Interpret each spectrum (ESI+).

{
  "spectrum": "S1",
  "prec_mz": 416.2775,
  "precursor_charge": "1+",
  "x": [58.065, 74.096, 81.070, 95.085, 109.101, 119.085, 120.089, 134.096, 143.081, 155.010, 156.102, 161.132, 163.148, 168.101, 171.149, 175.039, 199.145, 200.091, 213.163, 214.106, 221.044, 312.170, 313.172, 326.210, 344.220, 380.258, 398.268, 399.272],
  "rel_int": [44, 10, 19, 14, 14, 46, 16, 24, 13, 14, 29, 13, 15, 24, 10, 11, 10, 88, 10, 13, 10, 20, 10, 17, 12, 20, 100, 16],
  "ann": ["C3H8N+", "C4H12N+", "C6H9+", "C7H11+", "C8H13+", "C9H11+", "", "C9H12N+", "", "", "C8H14NO2+", "C12H17+", "C12H19+", "C9H14NO2+", "", "C10H7O3+", "", "C9H14NO4+", "C16H21+", "C10H16NO4+", "", "", "", "C21H28NO2+ (loss of C4H10O2)", "C21H30NO3+ (loss of C4H8O)", "C25H34NO2+ (loss of 2 H2O)", "C25H36NO3+ (loss of H2O)", ""]
}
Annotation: Ion C25H38NO4+, likely [M+H]+ of C25H37NO4; structure open. Estimated probability 0.97. tR 406 s.
Possible structures for C25H37NO4 [M+H]+ (probability): CC1CC(C)C2C(C=CC(C3(C)OC3C)C2C(=O)C2=C(O)C(C(C)C)N(C)C2=O)C1: 28%; none of these: 72%

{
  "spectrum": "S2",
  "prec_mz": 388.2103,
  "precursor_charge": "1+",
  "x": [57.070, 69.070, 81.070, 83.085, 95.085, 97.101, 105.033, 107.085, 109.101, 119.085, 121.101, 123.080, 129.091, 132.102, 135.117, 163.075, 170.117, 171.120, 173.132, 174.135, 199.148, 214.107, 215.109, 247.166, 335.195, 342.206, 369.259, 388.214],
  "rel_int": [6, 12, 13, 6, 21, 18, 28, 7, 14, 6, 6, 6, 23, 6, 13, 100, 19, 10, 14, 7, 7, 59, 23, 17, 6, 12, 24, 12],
  "ann": ["C4H9+", "C5H9+", "C6H9+", "C6H11+", "C7H11+", "C7H13+", "C7H5O+", "C8H11+", "C8H13+", "C9H11+", "", "C8H11O+", "C7H13O2+", "", "C10H15+", "C10H11O2+", "C9H16NO2+", "", "C13H17+", "", "C15H19+ (loss of C7H11NO5)", "C10H16NO4+ (loss of C12H14O)", "", "", "", "C21H28NO3+ (loss of CH2O2)", "", "C22H30NO5+ (precursor)"]
}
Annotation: The ion is C22H30NO5+. Estimated probability 0.92. tR 407 s.

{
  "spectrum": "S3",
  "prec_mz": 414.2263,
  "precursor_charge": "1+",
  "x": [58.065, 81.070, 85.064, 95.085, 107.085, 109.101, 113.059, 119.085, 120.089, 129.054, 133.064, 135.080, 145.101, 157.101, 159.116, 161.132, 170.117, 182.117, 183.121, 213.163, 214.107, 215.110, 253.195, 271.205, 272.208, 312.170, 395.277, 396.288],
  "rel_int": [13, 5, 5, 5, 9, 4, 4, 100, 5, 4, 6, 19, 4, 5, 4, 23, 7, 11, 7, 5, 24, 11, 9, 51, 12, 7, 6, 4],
  "ann": ["C3H8N+", "C6H9+", "C5H9O+", "C7H11+", "C8H11+", "C8H13+", "C6H9O2+", "C9H11+", "", "C6H9O3+", "C9H9O+", "C9H11O+", "", "C12H13+", "", "C12H17+", "C9H16NO2+", "C10H16NO2+", "", "C16H21+", "C10H16NO4+", "", "C19H25+ (loss of C5H7NO5)", "C19H27O+ (loss of C5H5NO4)", "", "", "", ""]
}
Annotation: The ion is C24H32NO5+. Estimated probability 0.93. tR 409 s.

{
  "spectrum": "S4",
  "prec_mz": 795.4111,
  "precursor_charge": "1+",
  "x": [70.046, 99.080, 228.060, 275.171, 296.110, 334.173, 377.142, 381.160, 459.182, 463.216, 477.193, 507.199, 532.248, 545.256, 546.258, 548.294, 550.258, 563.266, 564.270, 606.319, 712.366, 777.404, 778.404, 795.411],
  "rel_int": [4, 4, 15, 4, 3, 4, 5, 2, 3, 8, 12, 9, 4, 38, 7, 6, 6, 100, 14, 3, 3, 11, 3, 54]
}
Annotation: No annotation. tR 409 s.

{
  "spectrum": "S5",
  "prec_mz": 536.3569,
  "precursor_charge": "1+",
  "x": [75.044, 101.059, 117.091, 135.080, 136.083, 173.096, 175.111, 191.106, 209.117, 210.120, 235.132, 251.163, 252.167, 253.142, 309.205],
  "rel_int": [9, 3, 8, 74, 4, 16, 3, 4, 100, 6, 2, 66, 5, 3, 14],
  "ann": ["C3H7O2+", "", "C6H13O2+", "C9H11O+", "", "C12H13O+", "", "C12H15O2+", "C12H17O3+", "", "", "C15H23O3+", "", "", "C18H29O4+"]
}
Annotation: Ion C30H50NO7+, likely [M+NH4]+ of C30H46O7; structure open. Class: Benzene and substituted derivatives. Estimated probability 0.97. tR 410 s.

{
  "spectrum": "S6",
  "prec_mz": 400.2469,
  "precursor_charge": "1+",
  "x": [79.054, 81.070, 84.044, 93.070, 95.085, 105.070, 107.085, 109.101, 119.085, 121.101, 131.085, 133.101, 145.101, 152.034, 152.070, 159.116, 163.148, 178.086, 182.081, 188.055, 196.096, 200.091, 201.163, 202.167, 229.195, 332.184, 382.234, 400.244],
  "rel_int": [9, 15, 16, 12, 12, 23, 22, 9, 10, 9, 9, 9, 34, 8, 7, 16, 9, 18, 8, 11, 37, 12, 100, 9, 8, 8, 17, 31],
  "ann": ["C6H7+", "C6H9+", "C4H6NO+", "C7H9+", "C7H11+", "C8H9+", "C8H11+", "C8H13+", "C9H11+", "", "C10H11+", "C10H13+", "C11H13+", "C7H6NO3+", "C8H10NO2+", "C12H15+", "C12H19+", "C10H12NO2+", "C9H12NO3+", "", "C10H14NO3+", "", "C15H21+ (loss of C9H13NO4)", "", "", "C19H26NO4+ (loss of C5H8)", "", "C24H34NO4+ (precursor)"]
}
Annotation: Level 3: C24H33NO4 | [M+H]+ | Altersetin or isomer | CC=CC=CC1C=CC2CC(C)CCC2C1(C)C(O)=C1C(=O)C(C(C)O)N=C1O The isomer CC=CC=CC1C=CC2CC(C)CCC2C1(C)C(=O)c1c(O)[nH]c(C(C)O)c1O fits about as well. Belongs to Organoheterocyclic compounds > Pyrrolines. tR 417 s.

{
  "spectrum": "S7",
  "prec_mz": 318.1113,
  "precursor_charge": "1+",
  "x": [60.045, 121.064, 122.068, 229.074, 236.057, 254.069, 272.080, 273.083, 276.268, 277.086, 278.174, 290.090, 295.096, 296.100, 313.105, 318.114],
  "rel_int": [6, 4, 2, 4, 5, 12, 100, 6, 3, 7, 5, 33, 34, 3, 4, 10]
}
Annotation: Unassigned. tR 418 s.

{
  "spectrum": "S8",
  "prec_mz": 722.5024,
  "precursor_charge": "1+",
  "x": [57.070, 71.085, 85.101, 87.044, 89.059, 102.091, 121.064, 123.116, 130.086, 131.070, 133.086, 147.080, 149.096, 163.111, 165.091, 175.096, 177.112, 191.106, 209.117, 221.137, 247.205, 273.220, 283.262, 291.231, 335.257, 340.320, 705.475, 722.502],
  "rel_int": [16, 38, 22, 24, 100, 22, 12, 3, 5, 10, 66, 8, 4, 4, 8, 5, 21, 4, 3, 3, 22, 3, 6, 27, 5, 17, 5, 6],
  "ann": ["C4H9+", "C5H11+", "C6H13+", "C4H7O2+", "C4H9O2+", "", "C8H9O+", "", "", "C6H11O3+", "C6H13O3+", "C10H11O+", "C10H13O+", "", "C10H13O2+", "C8H15O4+", "C8H17O4+", "", "", "", "C17H27O+", "", "C18H35O2+", "C19H31O2+", "C21H35O3+", "C21H42NO2+", "C37H69O12+ (loss of NH3)", "C37H72NO12+ (precursor)"]
}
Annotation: The ion is C37H72NO12+. Class: Phenol ethers. Estimated probability 0.98. tR 422 s.

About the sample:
Species: Alternaria
Instrument: Q Exactive
Sample: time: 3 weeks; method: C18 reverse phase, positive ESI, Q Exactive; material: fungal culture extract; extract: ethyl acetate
Data set: Chemical and Genetic Fungal Diversity
Tags: LCMS, ALTERNARIA
Accession: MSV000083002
